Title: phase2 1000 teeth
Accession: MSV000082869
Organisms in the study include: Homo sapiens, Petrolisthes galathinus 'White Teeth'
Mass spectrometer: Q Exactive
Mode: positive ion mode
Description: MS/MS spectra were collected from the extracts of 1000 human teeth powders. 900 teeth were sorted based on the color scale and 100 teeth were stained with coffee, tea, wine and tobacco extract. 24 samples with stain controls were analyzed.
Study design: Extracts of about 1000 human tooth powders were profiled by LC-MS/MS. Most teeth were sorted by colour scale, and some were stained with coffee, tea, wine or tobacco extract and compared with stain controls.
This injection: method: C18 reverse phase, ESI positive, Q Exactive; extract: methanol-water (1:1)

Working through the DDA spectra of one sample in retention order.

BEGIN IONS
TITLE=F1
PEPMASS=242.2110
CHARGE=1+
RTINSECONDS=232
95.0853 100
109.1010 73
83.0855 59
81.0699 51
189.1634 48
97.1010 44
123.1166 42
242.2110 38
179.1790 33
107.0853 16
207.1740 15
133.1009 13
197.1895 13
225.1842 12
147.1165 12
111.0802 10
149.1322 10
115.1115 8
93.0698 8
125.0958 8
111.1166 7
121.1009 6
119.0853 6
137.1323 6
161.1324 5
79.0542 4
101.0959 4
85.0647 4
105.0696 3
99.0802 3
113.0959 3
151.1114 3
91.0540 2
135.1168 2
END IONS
The ion is C14H28NO2+. (p = 1.00).
Fragment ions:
242.2110 C14H28NO2+ (precursor)
225.1842 C14H25O2+ (loss of NH3)
207.1740 C14H23O+ (loss of H2O + NH3)
197.1895 C13H25O+ (loss of CH3NO)
189.1634 C14H21+ (loss of 2 H2O + NH3)
179.1790 C13H23+ (loss of CH5NO2)
161.1324 C12H17+ (loss of C2H11NO2)
149.1322 C11H17+ (loss of C3H11NO2)
147.1165 C11H15+ (loss of C3H13NO2)
137.1323 C10H17+ (loss of C4H11NO2)
133.1009 C10H13+ (loss of C4H15NO2)
125.0958 C8H13O+ (loss of C6H15NO)
123.1166 C9H15+ (loss of C5H13NO2)
121.1009 C9H13+ (loss of C5H15NO2)
119.0853 C9H11+ (loss of C5H17NO2)
115.1115 C7H15O+ (loss of C7H13NO)
111.1166 C8H15+ (loss of C6H13NO2)
111.0802 C7H11O+ (loss of C7H17NO)
109.1010 C8H13+ (loss of C6H15NO2)
107.0853 C8H11+ (loss of C6H17NO2)
97.1010 C7H13+ (loss of C7H15NO2)
95.0853 C7H11+ (loss of C7H17NO2)
93.0698 C7H9+ (loss of C7H19NO2)
83.0855 C6H11+ (loss of C8H17NO2)
81.0699 C6H9+ (loss of C8H19NO2)
79.0542 C6H7+ (loss of C8H21NO2)

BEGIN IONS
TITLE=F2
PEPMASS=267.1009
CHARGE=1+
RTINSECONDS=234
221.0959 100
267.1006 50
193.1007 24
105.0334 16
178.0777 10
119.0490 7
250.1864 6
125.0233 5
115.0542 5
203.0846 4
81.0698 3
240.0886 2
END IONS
The ion is C17H15O3+. Likely class: Benzofurans. (p = 1.00).
Fragment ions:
267.1006 C17H15O3+ (precursor)
221.0959 C16H13O+ (loss of CH2O2)
203.0846 C16H11+ (loss of CH2O2 + H2O)
193.1007 C15H13+ (loss of C2H2O3)
125.0233 C6H5O3+ (loss of C11H10)
119.0490 C8H7O+ (loss of C9H8O2)
115.0542 C9H7+ (loss of C8H8O3)
105.0334 C7H5O+ (loss of C10H10O2)

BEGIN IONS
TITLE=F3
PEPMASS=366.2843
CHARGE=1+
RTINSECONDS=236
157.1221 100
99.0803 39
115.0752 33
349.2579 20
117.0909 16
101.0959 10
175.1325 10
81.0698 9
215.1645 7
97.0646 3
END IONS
C18H40NO6+; most likely C18H36O6 as [M+NH4]+. No structure assigned. (p = 0.96).
Fragment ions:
349.2579 C18H37O6+ (loss of NH3)
175.1325 C9H19O3+ (loss of C9H21NO3)
157.1221 C9H17O2+
117.0909 C6H13O2+
115.0752 C6H11O2+
101.0959 C6H13O+
99.0803 C6H11O+
81.0698 C6H9+
Candidates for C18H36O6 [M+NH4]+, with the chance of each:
C=CCOCC(C)OCC(C)OCC(C)OCC(C)OCC(C)O, p=17%
CC1COC(C)COC(C)COC(C)COC(C)COC(C)CO1, p=11%
1,5,9,13,17,21-hexaoxacyclotetracosane, C1COCCCOCCCOCCCOCCCOCCCOC1, p=7%
C=CCOC(C)COC(C)COC(C)COC(C)COC(C)CO, p=4%
none of these, p=61%

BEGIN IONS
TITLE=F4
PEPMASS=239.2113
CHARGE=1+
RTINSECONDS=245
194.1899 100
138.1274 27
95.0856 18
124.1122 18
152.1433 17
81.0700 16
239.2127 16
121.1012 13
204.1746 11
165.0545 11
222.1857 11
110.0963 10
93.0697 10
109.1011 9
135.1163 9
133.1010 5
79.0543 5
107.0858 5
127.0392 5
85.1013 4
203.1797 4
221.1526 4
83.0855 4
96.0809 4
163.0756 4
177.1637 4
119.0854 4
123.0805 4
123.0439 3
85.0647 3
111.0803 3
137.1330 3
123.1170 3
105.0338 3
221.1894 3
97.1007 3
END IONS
The ion is C14H27N2O+. (p = 0.99).
Fragment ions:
239.2127 C14H27N2O+ (precursor)
222.1857 C14H24NO+ (loss of NH3)
204.1746 C14H22N+ (loss of H2O + NH3)
194.1899 C13H24N+ (loss of CH3NO)
177.1637 C13H21+ (loss of CH6N2O)
152.1433 C10H18N+ (loss of C4H9NO)
138.1274 C9H16N+ (loss of C5H11NO)
135.1163 C10H15+ (loss of C4H12N2O)
124.1122 C8H14N+ (loss of C6H13NO)
121.1012 C9H13+ (loss of C5H14N2O)
110.0963 C7H12N+ (loss of C7H15NO)
109.1011 C8H13+ (loss of C6H14N2O)
107.0858 C8H11+ (loss of C6H16N2O)
96.0809 C6H10N+ (loss of C8H17NO)
95.0856 C7H11+ (loss of C7H16N2O)
93.0697 C7H9+ (loss of C7H18N2O)
85.1013 C6H13+ (loss of C8H14N2O)
83.0855 C6H11+ (loss of C8H16N2O)
81.0700 C6H9+ (loss of C8H18N2O)
79.0543 C6H7+ (loss of C8H20N2O)

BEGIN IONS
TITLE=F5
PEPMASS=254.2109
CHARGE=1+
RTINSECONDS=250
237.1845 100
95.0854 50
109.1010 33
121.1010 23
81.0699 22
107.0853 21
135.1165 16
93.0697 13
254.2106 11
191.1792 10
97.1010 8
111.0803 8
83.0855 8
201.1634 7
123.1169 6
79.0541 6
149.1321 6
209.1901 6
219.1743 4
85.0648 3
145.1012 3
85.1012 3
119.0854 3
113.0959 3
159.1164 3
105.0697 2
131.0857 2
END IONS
The ion is C15H28NO2+. (p = 1.00).
Fragment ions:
254.2106 C15H28NO2+ (precursor)
237.1845 C15H25O2+ (loss of NH3)
219.1743 C15H23O+ (loss of H2O + NH3)
209.1901 C14H25O+ (loss of CH3NO)
201.1634 C15H21+ (loss of 2 H2O + NH3)
191.1792 C14H23+ (loss of CH5NO2)
149.1321 C11H17+ (loss of C4H11NO2)
135.1165 C10H15+ (loss of C5H13NO2)
123.1169 C9H15+ (loss of C6H13NO2)
121.1010 C9H13+ (loss of C6H15NO2)
111.0803 C7H11O+ (loss of C8H17NO)
109.1010 C8H13+ (loss of C7H15NO2)
107.0853 C8H11+ (loss of C7H17NO2)
97.1010 C7H13+ (loss of C8H15NO2)
95.0854 C7H11+ (loss of C8H17NO2)
93.0697 C7H9+ (loss of C8H19NO2)
83.0855 C6H11+ (loss of C9H17NO2)
81.0699 C6H9+ (loss of C9H19NO2)
79.0541 C6H7+ (loss of C9H21NO2)

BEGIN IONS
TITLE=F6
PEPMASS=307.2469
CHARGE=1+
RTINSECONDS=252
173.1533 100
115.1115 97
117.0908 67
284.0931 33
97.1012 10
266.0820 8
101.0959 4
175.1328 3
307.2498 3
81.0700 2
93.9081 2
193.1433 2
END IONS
C16H35O5+; most likely C16H34O5 as [M+H]+. No structure assigned. Likely class: Organooxygen compounds. (p = 0.96).
Fragment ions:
307.2498 C16H35O5+ (precursor)
173.1533 C10H21O2+ (loss of C6H14O3)
117.0908 C6H13O2+ (loss of C10H22O3)
115.1115 C7H15O+ (loss of C9H20O4)
101.0959 C6H13O+
97.1012 C7H13+

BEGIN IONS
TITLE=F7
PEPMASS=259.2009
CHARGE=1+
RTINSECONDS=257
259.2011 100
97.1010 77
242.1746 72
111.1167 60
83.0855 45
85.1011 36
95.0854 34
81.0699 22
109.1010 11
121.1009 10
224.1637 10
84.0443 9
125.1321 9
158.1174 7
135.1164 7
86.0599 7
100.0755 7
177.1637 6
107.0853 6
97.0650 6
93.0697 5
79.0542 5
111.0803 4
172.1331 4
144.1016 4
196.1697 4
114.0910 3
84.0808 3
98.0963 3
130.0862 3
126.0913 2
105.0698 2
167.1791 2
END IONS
The ion is C13H27N2O3+. (p = 0.94).
Fragment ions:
259.2011 C13H27N2O3+ (precursor)
242.1746 C13H24NO3+ (loss of NH3)
224.1637 C13H22NO2+ (loss of H2O + NH3)
196.1697 C12H22NO+ (loss of CH5NO2)
172.1331 C9H18NO2+ (loss of C4H9NO)
158.1174 C8H16NO2+ (loss of C5H11NO)
144.1016 C7H14NO2+ (loss of C6H13NO)
135.1164 C10H15+ (loss of C3H12N2O3)
125.1321 C9H17+ (loss of C4H10N2O3)
121.1009 C9H13+ (loss of C4H14N2O3)
114.0910 C6H12NO+ (loss of C7H15NO2)
111.1167 C8H15+ (loss of C5H12N2O3)
111.0803 C7H11O+ (loss of C6H16N2O2)
109.1010 C8H13+ (loss of C5H14N2O3)
107.0853 C8H11+ (loss of C5H16N2O3)
100.0755 C5H10NO+ (loss of C8H17NO2)
97.1010 C7H13+ (loss of C6H14N2O3)
97.0650 C6H9O+ (loss of C7H18N2O2)
95.0854 C7H11+ (loss of C6H16N2O3)
93.0697 C7H9+ (loss of C6H18N2O3)
86.0599 C4H8NO+ (loss of C9H19NO2)
85.1011 C6H13+ (loss of C7H14N2O3)
84.0808 C5H10N+ (loss of C8H17NO3)
84.0443 C4H6NO+ (loss of C9H21NO2)
83.0855 C6H11+ (loss of C7H16N2O3)
81.0699 C6H9+ (loss of C7H18N2O3)
79.0542 C6H7+ (loss of C7H20N2O3)

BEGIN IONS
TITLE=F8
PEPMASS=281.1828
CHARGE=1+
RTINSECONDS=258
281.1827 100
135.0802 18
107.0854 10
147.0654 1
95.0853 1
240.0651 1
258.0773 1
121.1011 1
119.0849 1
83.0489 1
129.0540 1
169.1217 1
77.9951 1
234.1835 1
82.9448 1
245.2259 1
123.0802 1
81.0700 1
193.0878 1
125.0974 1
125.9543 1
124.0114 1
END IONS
The ion is C13H26N2NaO3+. Another ion of the same compound would help confirm this. (p = 0.93).
Fragment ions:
281.1827 C13H26N2NaO3+ (precursor)
169.1217 C10H17O2+ (loss of C3H9N2NaO)
135.0802 C9H11O+ (loss of C4H15N2NaO2)
129.0540 C6H9O3+ (loss of C7H17N2Na)
123.0802 C8H11O+ (loss of C5H15N2NaO2)
121.1011 C9H13+ (loss of C4H13N2NaO3)
119.0849 C9H11+ (loss of C4H15N2NaO3)
107.0854 C8H11+ (loss of C5H15N2NaO3)
95.0853 C7H11+ (loss of C6H15N2NaO3)
83.0489 C5H7O+ (loss of C8H19N2NaO2)
81.0700 C6H9+
77.9951 C2HNNaO+

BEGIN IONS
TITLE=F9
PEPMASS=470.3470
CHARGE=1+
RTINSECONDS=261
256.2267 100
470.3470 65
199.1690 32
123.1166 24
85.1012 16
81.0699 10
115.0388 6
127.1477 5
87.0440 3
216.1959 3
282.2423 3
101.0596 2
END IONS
The ion is C26H48NO6+. (p = 0.94).
Fragment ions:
470.3470 C26H48NO6+ (precursor)
256.2267 C15H30NO2+
199.1690 C12H23O2+
127.1477 C9H19+
123.1166 C9H15+
115.0388 C5H7O3+
85.1012 C6H13+
81.0699 C6H9+

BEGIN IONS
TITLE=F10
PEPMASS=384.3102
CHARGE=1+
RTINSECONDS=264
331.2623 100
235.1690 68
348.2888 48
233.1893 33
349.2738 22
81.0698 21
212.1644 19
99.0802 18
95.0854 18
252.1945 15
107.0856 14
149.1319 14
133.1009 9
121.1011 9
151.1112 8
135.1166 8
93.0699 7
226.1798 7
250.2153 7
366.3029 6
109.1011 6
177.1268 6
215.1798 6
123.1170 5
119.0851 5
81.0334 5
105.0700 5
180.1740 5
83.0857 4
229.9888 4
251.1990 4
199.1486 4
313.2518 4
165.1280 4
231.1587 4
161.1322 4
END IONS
The ion is C22H42NO4+. (p = 0.98).
Fragment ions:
349.2738 C22H37O3+ (loss of H2O + NH3)
348.2888 C22H38NO2+ (loss of 2 H2O)
331.2623 C22H35O2+ (loss of 2 H2O + NH3)
313.2518 C22H33O+ (loss of H9NO3)
252.1945 C15H26NO2+ (loss of C7H16O2)
251.1990 C16H27O2+ (loss of C6H15NO2)
250.2153 C16H28NO+ (loss of C6H14O3)
226.1798 C13H24NO2+ (loss of C9H18O2)
212.1644 C12H22NO2+ (loss of C10H20O2)
199.1486 C15H19+ (loss of C7H23NO4)
180.1740 C12H22N+
177.1268 C12H17O+
165.1280 C11H17O+
151.1112 C10H15O+
149.1319 C11H17+
135.1166 C10H15+
133.1009 C10H13+
123.1170 C9H15+
121.1011 C9H13+
119.0851 C9H11+
109.1011 C8H13+
107.0856 C8H11+
105.0700 C8H9+
99.0802 C6H11O+
95.0854 C7H11+
93.0699 C7H9+
83.0857 C6H11+
81.0698 C6H9+
81.0334 C5H5O+

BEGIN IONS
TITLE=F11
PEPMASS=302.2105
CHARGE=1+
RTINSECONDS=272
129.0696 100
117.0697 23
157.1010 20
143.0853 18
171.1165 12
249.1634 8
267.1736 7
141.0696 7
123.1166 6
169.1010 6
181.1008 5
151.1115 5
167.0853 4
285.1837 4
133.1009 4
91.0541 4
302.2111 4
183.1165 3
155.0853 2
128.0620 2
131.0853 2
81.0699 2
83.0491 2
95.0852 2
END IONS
The ion is C19H28NO2+. (p = 0.99).
Fragment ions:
302.2111 C19H28NO2+ (precursor)
285.1837 C19H25O2+ (loss of NH3)
267.1736 C19H23O+ (loss of H2O + NH3)
249.1634 C19H21+ (loss of 2 H2O + NH3)
171.1165 C13H15+ (loss of C6H13NO2)
169.1010 C13H13+ (loss of C6H15NO2)
157.1010 C12H13+ (loss of C7H15NO2)
151.1115 C10H15O+ (loss of C9H13NO)
143.0853 C11H11+ (loss of C8H17NO2)
141.0696 C11H9+ (loss of C8H19NO2)
129.0696 C10H9+ (loss of C9H19NO2)
123.1166 C9H15+ (loss of C10H13NO2)
117.0697 C9H9+ (loss of C10H19NO2)

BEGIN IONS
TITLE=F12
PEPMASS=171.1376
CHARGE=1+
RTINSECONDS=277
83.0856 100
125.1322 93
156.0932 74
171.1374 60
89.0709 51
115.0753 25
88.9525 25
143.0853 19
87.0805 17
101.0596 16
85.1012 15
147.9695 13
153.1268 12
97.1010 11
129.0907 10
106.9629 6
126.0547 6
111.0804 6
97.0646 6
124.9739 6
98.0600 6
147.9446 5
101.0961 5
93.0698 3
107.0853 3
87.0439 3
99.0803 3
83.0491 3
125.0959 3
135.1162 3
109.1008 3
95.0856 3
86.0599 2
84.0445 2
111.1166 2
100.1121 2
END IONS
C10H19O2+; most likely C10H18O2 as [M+H]+. No structure assigned. (p = 0.96).
Fragment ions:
171.1374 C10H19O2+ (precursor)
153.1268 C10H17O+ (loss of H2O)
129.0907 C7H13O2+ (loss of C3H6)
125.1322 C9H17+ (loss of CH2O2)
115.0753 C6H11O2+ (loss of C4H8)
111.0804 C7H11O+ (loss of C3H8O)
101.0961 C6H13O+ (loss of C4H6O)
101.0596 C5H9O2+ (loss of C5H10)
97.1010 C7H13+ (loss of C3H6O2)
97.0646 C6H9O+ (loss of C4H10O)
87.0805 C5H11O+ (loss of C5H8O)
85.1012 C6H13+ (loss of C4H6O2)
83.0856 C6H11+ (loss of C4H8O2)

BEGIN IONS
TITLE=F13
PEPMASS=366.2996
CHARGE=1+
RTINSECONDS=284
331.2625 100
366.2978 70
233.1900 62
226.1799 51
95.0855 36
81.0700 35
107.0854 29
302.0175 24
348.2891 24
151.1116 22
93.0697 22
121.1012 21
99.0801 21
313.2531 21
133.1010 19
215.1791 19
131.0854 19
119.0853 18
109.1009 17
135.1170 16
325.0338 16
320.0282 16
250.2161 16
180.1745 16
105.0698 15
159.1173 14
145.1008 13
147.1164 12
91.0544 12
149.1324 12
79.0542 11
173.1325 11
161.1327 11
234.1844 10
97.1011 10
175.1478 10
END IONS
The ion is C22H40NO3+. (p = 0.98).
Fragment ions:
366.2978 C22H40NO3+ (precursor)
348.2891 C22H38NO2+ (loss of H2O)
331.2625 C22H35O2+ (loss of H2O + NH3)
313.2531 C22H33O+ (loss of 2 H2O + NH3)
250.2161 C16H28NO+ (loss of C6H12O2)
234.1844 C15H24NO+ (loss of C7H16O2)
233.1900 C16H25O+ (loss of C6H15NO2)
226.1799 C13H24NO2+ (loss of C9H16O)
180.1745 C12H22N+ (loss of C10H18O3)
175.1478 C13H19+ (loss of C9H21NO3)
173.1325 C13H17+ (loss of C9H23NO3)
161.1327 C12H17+
159.1173 C12H15+
151.1116 C10H15O+
149.1324 C11H17+
147.1164 C11H15+
145.1008 C11H13+
135.1170 C10H15+
133.1010 C10H13+
131.0854 C10H11+
121.1012 C9H13+
119.0853 C9H11+
109.1009 C8H13+
107.0854 C8H11+
105.0698 C8H9+
99.0801 C6H11O+
97.1011 C7H13+
95.0855 C7H11+
93.0697 C7H9+
91.0544 C7H7+
81.0700 C6H9+
79.0542 C6H7+

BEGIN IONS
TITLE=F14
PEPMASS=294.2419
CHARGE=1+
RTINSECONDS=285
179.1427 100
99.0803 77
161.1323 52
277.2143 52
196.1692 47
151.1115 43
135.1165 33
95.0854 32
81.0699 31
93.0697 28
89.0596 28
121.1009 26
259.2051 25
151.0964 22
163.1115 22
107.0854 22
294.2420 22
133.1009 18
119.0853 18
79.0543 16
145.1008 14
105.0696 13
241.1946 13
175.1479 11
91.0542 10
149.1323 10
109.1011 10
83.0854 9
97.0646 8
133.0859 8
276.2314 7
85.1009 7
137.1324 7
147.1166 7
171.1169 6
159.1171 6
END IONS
The ion is C18H32NO2+. (p = 0.99).
Fragment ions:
294.2420 C18H32NO2+ (precursor)
276.2314 C18H30NO+ (loss of H2O)
259.2051 C18H27O+ (loss of H2O + NH3)
241.1946 C18H25+ (loss of 2 H2O + NH3)
196.1692 C12H22NO+ (loss of C6H10O)
179.1427 C12H19O+ (loss of C6H13NO)
175.1479 C13H19+ (loss of C5H13NO2)
163.1115 C11H15O+ (loss of C7H17NO)
161.1323 C12H17+ (loss of C6H15NO2)
159.1171 C12H15+ (loss of C6H17NO2)
151.1115 C10H15O+ (loss of C8H17NO)
149.1323 C11H17+ (loss of C7H15NO2)
147.1166 C11H15+ (loss of C7H17NO2)
145.1008 C11H13+ (loss of C7H19NO2)
137.1324 C10H17+ (loss of C8H15NO2)
135.1165 C10H15+ (loss of C8H17NO2)
133.1009 C10H13+ (loss of C8H19NO2)
121.1009 C9H13+ (loss of C9H19NO2)
119.0853 C9H11+ (loss of C9H21NO2)
109.1011 C8H13+ (loss of C10H19NO2)
107.0854 C8H11+ (loss of C10H21NO2)
105.0696 C8H9+ (loss of C10H23NO2)
99.0803 C6H11O+ (loss of C12H21NO)
97.0646 C6H9O+ (loss of C12H23NO)
95.0854 C7H11+ (loss of C11H21NO2)
93.0697 C7H9+
91.0542 C7H7+
85.1009 C6H13+
83.0854 C6H11+
81.0699 C6H9+
79.0543 C6H7+

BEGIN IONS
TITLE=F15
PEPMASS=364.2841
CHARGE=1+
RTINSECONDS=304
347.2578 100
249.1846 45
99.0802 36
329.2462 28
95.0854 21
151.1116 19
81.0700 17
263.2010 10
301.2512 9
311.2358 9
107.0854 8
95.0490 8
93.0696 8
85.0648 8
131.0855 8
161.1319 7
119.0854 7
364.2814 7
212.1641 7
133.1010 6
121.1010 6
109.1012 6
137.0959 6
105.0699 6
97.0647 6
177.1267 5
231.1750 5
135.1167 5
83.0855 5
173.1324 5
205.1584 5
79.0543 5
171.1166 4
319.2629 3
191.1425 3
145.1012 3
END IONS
The ion is C22H38NO3+. (p = 0.99).
Fragment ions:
364.2814 C22H38NO3+ (precursor)
347.2578 C22H35O3+ (loss of NH3)
329.2462 C22H33O2+ (loss of H2O + NH3)
311.2358 C22H31O+ (loss of 2 H2O + NH3)
301.2512 C21H33O+ (loss of CH5NO2)
263.2010 C17H27O2+ (loss of C5H11NO)
249.1846 C16H25O2+ (loss of C6H13NO)
231.1750 C16H23O+ (loss of C6H15NO2)
212.1641 C12H22NO2+ (loss of C10H16O)
205.1584 C14H21O+ (loss of C8H17NO2)
177.1267 C12H17O+ (loss of C10H21NO2)
173.1324 C13H17+ (loss of C9H21NO3)
171.1166 C13H15+ (loss of C9H23NO3)
161.1319 C12H17+
151.1116 C10H15O+
137.0959 C9H13O+
135.1167 C10H15+
133.1010 C10H13+
131.0855 C10H11+
121.1010 C9H13+
119.0854 C9H11+
109.1012 C8H13+
107.0854 C8H11+
105.0699 C8H9+
99.0802 C6H11O+
97.0647 C6H9O+
95.0854 C7H11+
95.0490 C6H7O+
93.0696 C7H9+
85.0648 C5H9O+
83.0855 C6H11+
81.0700 C6H9+
79.0543 C6H7+

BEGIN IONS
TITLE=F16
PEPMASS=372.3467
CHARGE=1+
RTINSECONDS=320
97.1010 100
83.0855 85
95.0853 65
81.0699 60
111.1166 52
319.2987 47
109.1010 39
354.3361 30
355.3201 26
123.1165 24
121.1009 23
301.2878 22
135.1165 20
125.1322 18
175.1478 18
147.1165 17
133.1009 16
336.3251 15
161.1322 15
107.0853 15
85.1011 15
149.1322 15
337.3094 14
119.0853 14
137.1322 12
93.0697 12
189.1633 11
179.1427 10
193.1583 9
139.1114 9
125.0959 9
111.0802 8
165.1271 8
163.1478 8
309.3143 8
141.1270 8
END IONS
The ion is C22H46NO3+. (p = 1.00).
Fragment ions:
355.3201 C22H43O3+ (loss of NH3)
354.3361 C22H44NO2+ (loss of H2O)
337.3094 C22H41O2+ (loss of H2O + NH3)
336.3251 C22H42NO+ (loss of 2 H2O)
319.2987 C22H39O+ (loss of 2 H2O + NH3)
309.3143 C21H41O+ (loss of CH5NO2)
301.2878 C22H37+ (loss of H9NO3)
193.1583 C13H21O+ (loss of C9H25NO2)
189.1633 C14H21+ (loss of C8H25NO3)
179.1427 C12H19O+ (loss of C10H27NO2)
175.1478 C13H19+ (loss of C9H27NO3)
165.1271 C11H17O+
163.1478 C12H19+
161.1322 C12H17+
149.1322 C11H17+
147.1165 C11H15+
141.1270 C9H17O+
139.1114 C9H15O+
137.1322 C10H17+
135.1165 C10H15+
133.1009 C10H13+
125.1322 C9H17+
125.0959 C8H13O+
123.1165 C9H15+
121.1009 C9H13+
119.0853 C9H11+
111.1166 C8H15+
111.0802 C7H11O+
109.1010 C8H13+
107.0853 C8H11+
97.1010 C7H13+
95.0853 C7H11+
93.0697 C7H9+
85.1011 C6H13+
83.0855 C6H11+
81.0699 C6H9+

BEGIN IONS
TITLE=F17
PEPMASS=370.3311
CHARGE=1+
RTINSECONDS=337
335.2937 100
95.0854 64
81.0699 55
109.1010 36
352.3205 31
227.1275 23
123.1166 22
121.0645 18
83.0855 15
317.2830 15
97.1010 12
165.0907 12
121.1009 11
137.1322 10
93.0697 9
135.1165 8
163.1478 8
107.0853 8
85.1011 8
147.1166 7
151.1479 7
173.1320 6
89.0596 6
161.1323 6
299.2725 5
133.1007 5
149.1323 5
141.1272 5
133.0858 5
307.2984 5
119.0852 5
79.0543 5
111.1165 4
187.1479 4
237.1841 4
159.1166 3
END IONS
The ion is C22H44NO3+. (p = 0.99).
Fragment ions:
352.3205 C22H42NO2+ (loss of H2O)
335.2937 C22H39O2+ (loss of H2O + NH3)
317.2830 C22H37O+ (loss of 2 H2O + NH3)
307.2984 C21H39O+ (loss of CH5NO2)
299.2725 C22H35+ (loss of H9NO3)
187.1479 C14H19+ (loss of C8H25NO3)
173.1320 C13H17+ (loss of C9H27NO3)
165.0907 C10H13O2+
163.1478 C12H19+
161.1323 C12H17+
151.1479 C11H19+
149.1323 C11H17+
147.1166 C11H15+
141.1272 C9H17O+
137.1322 C10H17+
135.1165 C10H15+
133.1007 C10H13+
123.1166 C9H15+
121.1009 C9H13+
121.0645 C8H9O+
119.0852 C9H11+
111.1165 C8H15+
109.1010 C8H13+
107.0853 C8H11+
97.1010 C7H13+
95.0854 C7H11+
93.0697 C7H9+
85.1011 C6H13+
83.0855 C6H11+
81.0699 C6H9+
79.0543 C6H7+

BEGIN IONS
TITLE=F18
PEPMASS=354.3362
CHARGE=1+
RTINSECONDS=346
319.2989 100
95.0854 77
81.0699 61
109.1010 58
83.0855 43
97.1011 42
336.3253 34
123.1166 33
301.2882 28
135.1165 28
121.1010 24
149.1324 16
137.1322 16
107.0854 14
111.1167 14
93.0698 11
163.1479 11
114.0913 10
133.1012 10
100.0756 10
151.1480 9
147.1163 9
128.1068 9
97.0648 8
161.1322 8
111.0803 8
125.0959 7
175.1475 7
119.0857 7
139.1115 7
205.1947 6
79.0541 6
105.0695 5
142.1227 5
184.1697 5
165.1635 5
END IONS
Level 3: related to FA 22:1 amide, with +O (+15.9949 Da). (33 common, 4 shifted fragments) So [M+H]+ of C22H43NO2. Treat the relationship as a lead only.
Fragment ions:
319.2989 C22H39O+ (loss of H2O + NH3)
184.1697 C11H22NO+ (loss of C11H22O)
163.1479 C12H19+ (loss of C10H25NO2)
151.1480 C11H19+
149.1324 C11H17+
142.1227 C8H16NO+
139.1115 C9H15O+
137.1322 C10H17+
135.1165 C10H15+
128.1068 C7H14NO+
125.0959 C8H13O+
123.1166 C9H15+
121.1010 C9H13+
114.0913 C6H12NO+
111.1167 C8H15+
111.0803 C7H11O+
109.1010 C8H13+
107.0854 C8H11+
100.0756 C5H10NO+
97.1011 C7H13+
97.0648 C6H9O+
95.0854 C7H11+
93.0698 C7H9+
83.0855 C6H11+
81.0699 C6H9+

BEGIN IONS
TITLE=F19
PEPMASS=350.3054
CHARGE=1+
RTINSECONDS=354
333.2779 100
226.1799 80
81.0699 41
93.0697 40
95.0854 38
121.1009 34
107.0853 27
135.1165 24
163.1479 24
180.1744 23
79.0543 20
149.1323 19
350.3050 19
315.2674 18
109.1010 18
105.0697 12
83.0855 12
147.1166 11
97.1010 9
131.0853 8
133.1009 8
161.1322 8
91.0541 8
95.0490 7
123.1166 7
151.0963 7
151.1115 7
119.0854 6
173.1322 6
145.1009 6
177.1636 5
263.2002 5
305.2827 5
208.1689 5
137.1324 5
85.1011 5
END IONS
The ion is C22H40NO2+. (p = 0.99).
Fragment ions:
350.3050 C22H40NO2+ (precursor)
333.2779 C22H37O2+ (loss of NH3)
315.2674 C22H35O+ (loss of H2O + NH3)
305.2827 C21H37O+ (loss of CH3NO)
263.2002 C17H27O2+ (loss of C5H13N)
226.1799 C13H24NO2+ (loss of C9H16)
208.1689 C13H22NO+ (loss of C9H18O)
180.1744 C12H22N+ (loss of C10H18O2)
177.1636 C13H21+ (loss of C9H19NO2)
173.1322 C13H17+ (loss of C9H23NO2)
163.1479 C12H19+ (loss of C10H21NO2)
161.1322 C12H17+ (loss of C10H23NO2)
151.1115 C10H15O+ (loss of C12H25NO)
149.1323 C11H17+
147.1166 C11H15+
145.1009 C11H13+
137.1324 C10H17+
135.1165 C10H15+
133.1009 C10H13+
131.0853 C10H11+
123.1166 C9H15+
121.1009 C9H13+
119.0854 C9H11+
109.1010 C8H13+
107.0853 C8H11+
105.0697 C8H9+
97.1010 C7H13+
95.0854 C7H11+
95.0490 C6H7O+
93.0697 C7H9+
91.0541 C7H7+
85.1011 C6H13+
83.0855 C6H11+
81.0699 C6H9+
79.0543 C6H7+

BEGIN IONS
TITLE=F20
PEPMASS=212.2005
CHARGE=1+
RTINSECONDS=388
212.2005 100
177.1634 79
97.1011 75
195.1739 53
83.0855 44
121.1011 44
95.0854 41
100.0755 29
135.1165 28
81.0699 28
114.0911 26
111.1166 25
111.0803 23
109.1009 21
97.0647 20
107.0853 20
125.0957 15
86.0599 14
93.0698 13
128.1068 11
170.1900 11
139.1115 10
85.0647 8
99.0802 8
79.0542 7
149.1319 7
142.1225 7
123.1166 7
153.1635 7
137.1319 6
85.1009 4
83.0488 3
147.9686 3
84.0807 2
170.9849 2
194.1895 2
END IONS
The ion is C13H26NO+. (p = 0.99).
Fragment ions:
212.2005 C13H26NO+ (precursor)
195.1739 C13H23O+ (loss of NH3)
177.1634 C13H21+ (loss of H2O + NH3)
170.1900 C11H24N+ (loss of C2H2O)
153.1635 C11H21+ (loss of C2H5NO)
149.1319 C11H17+ (loss of C2H9NO)
142.1225 C8H16NO+ (loss of C5H10)
139.1115 C9H15O+ (loss of C4H11N)
137.1319 C10H17+ (loss of C3H9NO)
135.1165 C10H15+ (loss of C3H11NO)
128.1068 C7H14NO+ (loss of C6H12)
125.0957 C8H13O+ (loss of C5H13N)
123.1166 C9H15+ (loss of C4H11NO)
114.0911 C6H12NO+ (loss of C7H14)
111.1166 C8H15+ (loss of C5H11NO)
111.0803 C7H11O+ (loss of C6H15N)
109.1009 C8H13+ (loss of C5H13NO)
107.0853 C8H11+ (loss of C5H15NO)
100.0755 C5H10NO+ (loss of C8H16)
99.0802 C6H11O+ (loss of C7H15N)
97.1011 C7H13+ (loss of C6H13NO)
97.0647 C6H9O+ (loss of C7H17N)
95.0854 C7H11+ (loss of C6H15NO)
93.0698 C7H9+ (loss of C6H17NO)
86.0599 C4H8NO+ (loss of C9H18)
85.1009 C6H13+ (loss of C7H13NO)
85.0647 C5H9O+ (loss of C8H17N)
83.0855 C6H11+ (loss of C7H15NO)
81.0699 C6H9+ (loss of C7H17NO)
79.0542 C6H7+ (loss of C7H19NO)

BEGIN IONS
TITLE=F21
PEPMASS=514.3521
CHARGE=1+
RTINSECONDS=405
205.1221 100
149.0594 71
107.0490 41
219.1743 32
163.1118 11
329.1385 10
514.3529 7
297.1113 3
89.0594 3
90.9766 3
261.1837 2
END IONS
The ion is C31H48NO5+. (p = 0.95).
Fragment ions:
514.3529 C31H48NO5+ (precursor)
329.1385 C19H21O5+ (loss of C12H27N)
219.1743 C15H23O+
205.1221 C13H17O2+
163.1118 C11H15O+
149.0594 C9H9O2+
107.0490 C7H7O+
